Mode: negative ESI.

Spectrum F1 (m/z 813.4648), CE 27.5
strong (>30%): 813.4650 [precursor]
medium (5-30%): 113.0244 [C5H5O3-] 85.0294 [C4H5O2-] 75.0087 [C2H3O3-] 71.0137 [C3H3O2-] 59.0138 [C2H3O2-] 99.0088 [C4H3O3-] 101.0244
weak (<5%): 87.0086 [C3H3O3-] 73.0293 [C3H5O2-]
Identity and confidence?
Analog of Ilexoside xlviii (CC1(C)CCC2(C(=O)OC3OC(CO)C(O)C(O)C3O)CCC3(C)C(=CCC4C5(C)CCC(OC6OC(C(=O)O)C(O)C(O)C6O)C(C)(CO)C5CCC43C)C2C1); mass difference +4.0313, +H4. Ion C42H69O15-, neutral C42H70O15. Reads as four more hydrogens. The scaffold is a hypothesis.

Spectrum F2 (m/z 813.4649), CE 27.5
strong (>30%): 813.4655 [precursor]
medium (5-30%): 113.0244 [C5H5O3-] 85.0295 [C4H5O2-] 75.0087 [C2H3O3-] 71.0137 [C3H3O2-] 99.0087 [C4H3O3-] 101.0244 [C4H5O3-] 59.0139 [C2H3O2-]
weak (<5%): 87.0088 [C3H3O3-] 57.0344 [C3H5O-]
What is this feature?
Ion C42H69O15-, likely [M-H]- of C42H70O15; structure open.

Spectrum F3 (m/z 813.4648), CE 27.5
strong (>30%): 813.4650 [precursor]
medium (5-30%): 113.0244 [C5H5O3-] 85.0294 [C4H5O2-] 75.0087 [C2H3O3-] 71.0137 [C3H3O2-] 59.0138 [C2H3O2-] 99.0088 [C4H3O3-] 101.0244
weak (<5%): 87.0086 [C3H3O3-] 73.0293 [C3H5O2-]
Best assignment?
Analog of Ilexoside xlviii (CC1(C)CCC2(C(=O)OC3OC(CO)C(O)C(O)C3O)CCC3(C)C(=CCC4C5(C)CCC(OC6OC(C(=O)O)C(O)C(O)C6O)C(C)(CO)C5CCC43C)C2C1); mass difference +4.0313, +H4. Ion C42H69O15-, neutral C42H70O15. Most simply four more hydrogens, position undetermined. The link is tentative.

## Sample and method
Organism listed for the study: Astragalus membranaceus
Mass spectrometer: Q Exactive
Data set: Reference metabolome of Astragalus membranaceus, several tissues, redundant spectra removed
